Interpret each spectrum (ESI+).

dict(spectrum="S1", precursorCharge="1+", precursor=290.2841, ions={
    290.2841: (10000, "C20H36N+ (precursor)"),
    91.0542: (4971, "C7H7+"),
    198.2221: (3040, "C13H28N+"),
    58.0656: (1823, "C3H8N+"),
    187.1122: 824,
    273.1841: 690,
    127.1118: 471,
    92.0575: 453,
    95.0855: (435, "C7H11+"),
    109.0649: 406,
    81.0700: (396, "C6H9+"),
    99.0804: 376,
    199.2252: 368,
    107.0856: (351, "C8H11+"),
    161.0961: 323,
    135.0808: 307,
    71.0858: (298, "C5H11+"),
    93.0700: (290, "C7H9+")
})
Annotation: Composition C20H36N+; not identified further. Estimated probability 0.99. Elutes at 4.9 min.

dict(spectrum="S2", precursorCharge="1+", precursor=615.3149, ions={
    202.0844: (10000, "C10H13NNaO2+"),
    315.1680: (7607, "C16H24N2NaO3+"),
    148.0736: (2485, "C7H11NNaO+"),
    327.1682: (2457, "C17H24N2NaO3+"),
    316.1712: 1283,
    203.0879: 958,
    89.0597: 883,
    311.1364: (860, "C16H20N2NaO3+"),
    343.2219: (850, "C15H32N2NaO5+"),
    57.0704: (663, "C4H9+"),
    103.0391: (633, "C4H7O3+"),
    133.0863: 449,
    71.0859: (439, "C5H11+"),
    87.0443: 384,
    184.0738: 347,
    85.1014: 328,
    328.1711: 316
})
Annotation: Likely formula C33H44N4O6 ([M+Na]+, ion C33H44N4NaO6+). Likely class: Tetrapyrroles and derivatives. Estimated probability 0.96. Elutes at 5.7 min.
Ranked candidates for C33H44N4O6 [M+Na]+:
C=CC1=C(C)C(Cc2[nH]c(CC3=C(CCC(=O)O)C(C)C(=CC4NC(=O)C(C)C4CC)N3)c(CCC(=O)O)c2C)NC1=O 14%
none of these 86%

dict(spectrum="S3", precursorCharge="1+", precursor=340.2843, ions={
    277.2164: (10000, "C18H29O2+"),
    278.2196: 2603,
    323.2732: 2408,
    149.0600: (1843, "C9H9O2+"),
    151.1119: (1746, "C10H15O+"),
    81.0700: (1733, "C6H9+"),
    147.1172: (1622, "C11H15+"),
    95.0856: (1617, "C7H11+"),
    157.1223: (1575, "C9H17O2+"),
    161.1324: (1564, "C12H17+"),
    109.1014: (1387, "C8H13+"),
    67.0546: (1278, "C5H7+"),
    107.0856: (1251, "C8H11+"),
    133.1014: (1221, "C10H13+"),
    135.1172: (1182, "C10H15+"),
    121.1014: (1165, "C9H13+"),
    295.2268: (1080, "C18H31O3+"),
    93.0701: (1064, "C7H9+")
})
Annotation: Composition C20H38NO3+; not identified further. Estimated probability 1.00. Elutes at 5.7 min.

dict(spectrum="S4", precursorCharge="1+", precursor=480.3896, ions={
    89.0598: 10000,
    133.0863: 6187,
    57.0704: (4097, "C4H9+"),
    71.0859: (3406, "C5H11+"),
    111.1170: (3059, "C8H15+"),
    85.1013: (2500, "C6H13+"),
    69.0702: (2482, "C5H9+"),
    97.1013: (2122, "C7H13+"),
    283.1751: (2052, "C12H27O7+"),
    125.1328: (1721, "C9H17+"),
    83.0857: (1692, "C6H11+"),
    103.0391: (1259, "C4H7O3+"),
    177.1124: 1229,
    87.0442: (1073, "C4H7O2+"),
    95.0855: (695, "C7H11+"),
    465.3787: 514,
    109.1014: (477, "C8H13+"),
    345.2374: 475
})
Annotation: Likely formula C25H50O7 ([M+NH4]+, ion C25H54NO7+). Likely class: Organooxygen compounds. Estimated probability 0.96. Elutes at 5.8 min.

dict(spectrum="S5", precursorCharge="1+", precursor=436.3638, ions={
    89.0598: 10000,
    133.0863: 7021,
    239.1489: (5244, "C10H23O6+"),
    111.1170: (3623, "C8H15+"),
    57.0704: (3357, "C4H9+"),
    69.0702: (3105, "C5H9+"),
    85.1012: (3013, "C6H13+"),
    71.0858: (2935, "C5H11+"),
    97.1013: (2683, "C7H13+"),
    125.1327: (1932, "C9H17+"),
    419.3367: (1853, "C23H47O6+"),
    103.0391: (1506, "C4H7O3+"),
    83.0856: (1416, "C6H11+"),
    103.0755: (1268, "C5H11O2+"),
    177.1126: 1228,
    140.0685: 1227,
    275.2282: 1053,
    109.1016: (948, "C8H13+")
})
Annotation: Likely formula C23H46O6 ([M+NH4]+, ion C23H50NO6+). Likely class: Organooxygen compounds. Estimated probability 0.93. Elutes at 5.8 min.
Ranked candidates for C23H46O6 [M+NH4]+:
CCCCCCCCCCCC1COCCOCCOCCOCCOCCO1 (in silico) 7%
CCCCCCCCCCCC=COCCOCCOCCOCCOCCO (in silico) 5%
none of these 88%

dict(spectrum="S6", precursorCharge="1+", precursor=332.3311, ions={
    332.3312: (10000, "C23H42N+ (precursor)"),
    91.0542: (5166, "C7H7+"),
    240.2686: (2620, "C16H34N+"),
    58.0656: (1926, "C3H8N+"),
    149.0599: 865,
    241.2720: 449,
    92.0576: 393
})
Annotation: Benzyl-dimethyl-tetradecylammonium, CCCCCCCCCCCCCC[N+](C)(C)Cc1ccccc1 or a close isomer (C23H42N, [M]+). Estimated probability 0.97. Elutes at 5.9 min.
Ranked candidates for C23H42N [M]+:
Benzyl-dimethyl-tetradecylammonium, CCCCCCCCCCCCCC[N+](C)(C)Cc1ccccc1 97%
none of these 3%

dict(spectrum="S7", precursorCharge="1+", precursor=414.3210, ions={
    271.1541: (10000, "C14H23O5+"),
    151.0756: (7188, "C9H11O2+"),
    89.0597: 6226,
    357.2788: 5610,
    121.0650: (5273, "C8H9O+"),
    165.0912: (4988, "C10H13O2+"),
    346.2412: 4902,
    71.0858: (3242, "C5H11+"),
    133.0862: 2964,
    345.2379: 2603,
    135.1170: (2549, "C10H15+"),
    85.1013: (2257, "C6H13+"),
    57.0704: (2175, "C4H9+"),
    119.0858: (2111, "C9H11+"),
    191.1069: (2068, "C12H15O2+"),
    339.2678: 1935,
    81.0700: (1885, "C6H9+"),
    161.1326: (1809, "C12H17+")
})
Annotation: Likely formula C23H40O5 ([M+NH4]+, ion C23H44NO5+). Estimated probability 0.94. Elutes at 5.9 min.
Ranked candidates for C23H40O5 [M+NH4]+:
nonoxynol 4, CCCCCCCCCc1ccc(OCCOCCOCCOCCO)cc1 6%
CCCCCCC(C)(C)c1ccc(OCCOCCOCCOCCO)cc1 4%
none of these 90%

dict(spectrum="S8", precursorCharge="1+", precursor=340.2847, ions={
    340.2846: (10000, "C20H38NO3+ (precursor)"),
    298.2740: (6055, "C18H36NO2+"),
    60.0448: (3704, "C2H6NO+"),
    280.2635: (2690, "C18H34NO+"),
    299.2775: 1837,
    95.0856: (1757, "C7H11+"),
    142.1594: (1558, "C9H20N+"),
    83.0857: (1533, "C6H11+"),
    69.0702: (1520, "C5H9+"),
    81.0700: (1422, "C6H9+"),
    97.1013: (1346, "C7H13+"),
    109.1015: (934, "C8H13+"),
    263.2369: (891, "C18H31O+"),
    133.1014: (760, "C10H13+"),
    67.0545: (757, "C5H7+"),
    55.0547: (754, "C4H7+"),
    322.2743: (701, "C20H36NO2+"),
    57.0703: (701, "C4H9+")
})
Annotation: Likely formula C20H37NO3 ([M+H]+, ion C20H38NO3+). Estimated probability 0.80. Elutes at 6.2 min.

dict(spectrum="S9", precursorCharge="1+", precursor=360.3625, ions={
    360.3626: (10000, "C25H46N+ (precursor)"),
    91.0543: (5210, "C7H7+"),
    268.3000: (2568, "C18H38N+"),
    163.0754: 2542,
    58.0656: (2146, "C3H8N+"),
    105.0337: 1038,
    269.3030: 447,
    92.0576: 375,
    164.0788: 301,
    137.0601: 223,
    95.0855: 149,
    59.0689: 147,
    101.0599: 131,
    113.0598: 123,
    99.0443: 108,
    151.0966: 107
})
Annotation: Cetalkonium, CCCCCCCCCCCCCCCC[N+](C)(C)Cc1ccccc1 or a close isomer (C25H46N, [M]+). Likely class: Benzene and substituted derivatives. Estimated probability 0.99. Elutes at 6.3 min.
Ranked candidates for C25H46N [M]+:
Cetalkonium, CCCCCCCCCCCCCCCC[N+](C)(C)Cc1ccccc1 99%
none of these 1%

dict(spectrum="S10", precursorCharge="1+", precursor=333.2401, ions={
    333.2401: (10000, "C19H34NaO3+ (precursor)"),
    91.0543: (1180, "C7H7+"),
    149.0600: 730,
    240.2690: 571,
    150.0634: 347,
    128.9537: 332,
    58.0656: 297,
    85.1012: (238, "C6H13+"),
    71.0858: (211, "C5H11+"),
    97.0648: (205, "C6H9O+"),
    113.0597: (170, "C6H9O2+"),
    57.0703: (168, "C4H9+"),
    95.0855: (162, "C7H11+"),
    109.0649: (139, "C7H9O+"),
    115.0754: (128, "C6H11O2+"),
    89.0597: 118,
    241.2725: 109,
    99.0443: (108, "C5H7O2+")
})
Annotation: Composition C19H34NaO3+; not identified further. This ion alone may not settle the call. Estimated probability 0.93. Elutes at 6.6 min.

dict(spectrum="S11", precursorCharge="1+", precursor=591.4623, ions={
    95.0856: (10000, "C7H11+"),
    81.0701: (6494, "C6H9+"),
    67.0546: (5234, "C5H7+"),
    109.1015: (4583, "C8H13+"),
    107.0857: (4417, "C8H11+"),
    121.1013: (4324, "C9H13+"),
    97.1013: (3955, "C7H13+"),
    93.0700: (3635, "C7H9+"),
    135.1170: (3198, "C10H15+"),
    119.0859: (2886, "C9H11+"),
    79.0544: (2795, "C6H7+"),
    83.0857: (2664, "C6H11+"),
    277.2159: (2522, "C18H29O2+"),
    133.1016: (2310, "C10H13+"),
    123.1171: (2280, "C9H15+"),
    131.0858: (2245, "C10H11+"),
    159.1170: (2173, "C12H15+"),
    145.1014: (2153, "C11H13+")
})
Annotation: Composition C36H63O6+; not identified further. Estimated probability 0.99. Elutes at 6.7 min.

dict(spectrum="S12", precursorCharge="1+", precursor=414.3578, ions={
    71.0858: (10000, "C5H11+"),
    379.3207: (5698, "C24H43O3+"),
    99.0805: (5200, "C6H11O+"),
    119.0858: (3811, "C9H11+"),
    81.0700: (3682, "C6H9+"),
    397.3311: (2786, "C24H45O4+"),
    95.0855: (2688, "C7H11+"),
    109.1016: (2183, "C8H13+"),
    83.0858: (2139, "C6H11+"),
    361.3105: (1798, "C24H41O2+"),
    97.1014: (1636, "C7H13+"),
    107.0858: (1597, "C8H11+"),
    380.3253: 1543,
    57.0704: (1458, "C4H9+"),
    67.0547: (1371, "C5H7+"),
    89.0600: 1327,
    263.2373: 1257,
    149.0966: (1198, "C10H13O+")
})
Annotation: Composition C24H48NO4+; not identified further. Estimated probability 1.00. Elutes at 6.7 min.

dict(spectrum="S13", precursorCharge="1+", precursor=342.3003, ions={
    279.2321: (10000, "C18H31O2+"),
    163.0753: 6572,
    105.0336: (5747, "C7H5O+"),
    71.0858: (4634, "C5H11+"),
    95.0856: (3787, "C7H11+"),
    81.0700: (3418, "C6H9+"),
    147.1169: (3315, "C11H15+"),
    99.0806: (3228, "C6H11O+"),
    325.2739: (2986, "C20H37O3+"),
    89.0599: 2861,
    67.0544: (2312, "C5H7+"),
    133.0863: 2192,
    261.2215: (2013, "C18H29O+"),
    280.2354: 1829,
    327.2014: 1770,
    109.1014: (1611, "C8H13+"),
    165.1276: (1425, "C11H17O+"),
    135.1171: (1412, "C10H15+")
})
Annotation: Likely formula C20H36O3 ([M+NH4]+, ion C20H40NO3+). Estimated probability 0.96. Elutes at 6.8 min.

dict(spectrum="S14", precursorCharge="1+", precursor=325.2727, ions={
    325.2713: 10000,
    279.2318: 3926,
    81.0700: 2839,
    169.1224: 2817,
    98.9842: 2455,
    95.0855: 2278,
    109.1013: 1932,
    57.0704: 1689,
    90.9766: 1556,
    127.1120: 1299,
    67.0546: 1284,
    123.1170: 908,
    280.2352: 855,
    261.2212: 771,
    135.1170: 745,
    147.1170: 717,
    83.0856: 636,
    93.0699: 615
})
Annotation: Not annotated. Elutes at 6.8 min.

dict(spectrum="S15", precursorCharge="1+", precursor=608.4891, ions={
    95.0856: (10000, "C7H11+"),
    81.0700: (9614, "C6H9+"),
    67.0546: (6021, "C5H7+"),
    107.0857: (5034, "C8H11+"),
    93.0699: (4819, "C7H9+"),
    109.1013: (4172, "C8H13+"),
    105.0701: (4016, "C8H9+"),
    121.1014: (3882, "C9H13+"),
    97.1013: (3394, "C7H13+"),
    125.0963: (3225, "C8H13O+"),
    69.0702: (3140, "C5H9+"),
    119.0858: (3037, "C9H11+"),
    83.0857: (2949, "C6H11+"),
    71.0858: (2834, "C5H11+"),
    55.0547: (2786, "C4H7+"),
    135.1172: (2456, "C10H15+"),
    133.1015: (2325, "C10H13+"),
    277.2165: (2240, "C18H29O2+")
})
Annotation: Composition C36H66NO6+; not identified further. This ion alone may not settle the call. Estimated probability 0.96. Elutes at 7.0 min.

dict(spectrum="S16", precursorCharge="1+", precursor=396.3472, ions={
    86.0965: (10000, "C5H12N+"),
    132.1022: (6836, "C6H14NO2+"),
    380.3165: 1299,
    69.0703: 1036,
    91.8893: 598,
    93.0701: (570, "C7H9+"),
    81.0702: (534, "C6H9+"),
    135.1174: (505, "C10H15+"),
    83.0858: (476, "C6H11+"),
    107.0859: (464, "C8H11+"),
    95.0856: (437, "C7H11+"),
    390.1519: 409,
    109.1017: (404, "C8H13+"),
    133.1058: 399,
    89.0600: 399,
    176.9865: 392,
    233.9118: 374,
    98.0604: 371
})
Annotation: Level 3: C24H45NO3 | [M+H]+ | FA 18:1 amide of leucine or isomer. Elutes at 7.0 min.

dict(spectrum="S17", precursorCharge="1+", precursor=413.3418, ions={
    119.0858: (10000, "C9H11+"),
    109.1013: (6294, "C8H13+"),
    95.0856: (5449, "C7H11+"),
    395.3309: (5127, "C28H43O+"),
    81.0701: (4124, "C6H9+"),
    111.0805: (3914, "C7H11O+"),
    151.0756: (3362, "C9H11O2+"),
    69.0702: (3271, "C5H9+"),
    107.0857: (3081, "C8H11+"),
    121.1014: (3015, "C9H13+"),
    97.0649: (2688, "C6H9O+"),
    147.1171: (2524, "C11H15+"),
    133.1014: (2491, "C10H13+"),
    137.0965: (2443, "C9H13O+"),
    171.1171: (2217, "C13H15+"),
    145.1015: (2014, "C11H13+"),
    93.0699: (1862, "C7H9+"),
    149.0964: (1788, "C10H13O+")
})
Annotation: Likely formula C28H44O2 ([M+H]+, ion C28H45O2+). Estimated probability 0.85. Elutes at 7.0 min.

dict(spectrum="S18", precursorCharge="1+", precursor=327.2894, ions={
    81.0700: (10000, "C6H9+"),
    57.0704: (9111, "C4H9+"),
    71.0858: (8647, "C5H11+"),
    97.1012: (7803, "C7H13+"),
    83.0856: (7295, "C6H11+"),
    141.1277: (7251, "C9H17O+"),
    69.0702: (6494, "C5H9+"),
    299.2581: (6338, "C18H35O3+"),
    95.0855: (5615, "C7H11+"),
    123.1170: (5449, "C9H15+"),
    109.1014: (4644, "C8H13+"),
    111.1170: (3997, "C8H15+"),
    107.0856: (3552, "C8H11+"),
    245.2263: (3550, "C18H29+"),
    67.0546: (3535, "C5H7+"),
    263.2370: (3342, "C18H31O+"),
    133.1015: (2791, "C10H13+"),
    90.9767: 2343
})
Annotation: Composition C20H39O3+; not identified further. Estimated probability 1.00. Elutes at 7.1 min.

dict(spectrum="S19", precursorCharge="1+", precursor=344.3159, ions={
    299.2581: (10000, "C18H35O3+"),
    81.0700: (5586, "C6H9+"),
    141.1277: (4919, "C9H17O+"),
    57.0704: (4902, "C4H9+"),
    97.1012: (4514, "C7H13+"),
    83.0857: (4475, "C6H11+"),
    71.0858: (4089, "C5H11+"),
    263.2369: (3438, "C18H31O+"),
    69.0702: (3350, "C5H9+"),
    95.0855: (3252, "C7H11+"),
    245.2264: (3096, "C18H29+"),
    123.1170: (2920, "C9H15+"),
    109.1013: (2842, "C8H13+"),
    111.1170: (2632, "C8H15+"),
    300.2615: 2402,
    67.0546: (2197, "C5H7+"),
    281.2475: (2174, "C18H33O2+"),
    107.0856: (1661, "C8H11+")
})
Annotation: Composition C20H42NO3+; not identified further. Estimated probability 1.00. Elutes at 7.1 min.

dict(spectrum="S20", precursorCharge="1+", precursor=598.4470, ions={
    357.2791: (10000, "C24H37O2+"),
    161.1326: (3381, "C12H17+"),
    358.2823: 2415,
    95.0856: (1492, "C7H11+"),
    135.1171: (1405, "C10H15+"),
    175.1484: (1299, "C13H19+"),
    339.2691: (1296, "C24H35O+"),
    149.1328: (1145, "C11H17+"),
    109.1015: (1072, "C8H13+"),
    81.0700: (1025, "C6H9+"),
    147.1171: (1010, "C11H15+"),
    247.1693: (950, "C16H23O2+"),
    207.1387: (934, "C13H19O2+"),
    215.1795: (828, "C16H23+"),
    201.1640: (808, "C15H21+"),
    195.1385: (793, "C12H19O2+"),
    189.1641: (784, "C14H21+"),
    121.1015: (771, "C9H13+")
})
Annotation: Likely formula C37H56O5 ([M+NH4]+, ion C37H60NO5+). Estimated probability 0.74. Elutes at 7.3 min.

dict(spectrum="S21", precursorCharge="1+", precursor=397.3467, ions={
    397.3470: (10000, "C28H45O+ (precursor)"),
    95.0856: (1624, "C7H11+"),
    81.0701: (1519, "C6H9+"),
    109.1015: (953, "C8H13+"),
    157.1012: (930, "C12H13+"),
    57.0704: (854, "C4H9+"),
    83.0858: (851, "C6H11+"),
    163.1479: (841, "C12H19+"),
    123.1172: (822, "C9H15+"),
    245.8369: 710,
    289.9473: 709,
    314.1865: 698,
    97.1017: (678, "C7H13+"),
    137.1700: 637,
    56.9135: 567,
    56.9205: 566,
    59.9679: 523
})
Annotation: Composition C28H45O+; not identified further. Estimated probability 0.95. Elutes at 7.4 min.
Ranked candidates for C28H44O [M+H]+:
CC(C)C(C)C=CC(C)C1CCC2C3CC(=O)C45CC4CCC5(C)C3CCC12C 25%
CC(C)C(C)C=CC(C)C1CCC2C1(C)CCCC21C2CC3=C(CC(O)CC3)C21 19%
CC(C)CCCC(C)C1CCC2C3CC45C=CC(=O)C4CCC5(C)C3CCC12C 7%
none of these 49%

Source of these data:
Species: Homo sapiens
MS platform: Q Exactive
Study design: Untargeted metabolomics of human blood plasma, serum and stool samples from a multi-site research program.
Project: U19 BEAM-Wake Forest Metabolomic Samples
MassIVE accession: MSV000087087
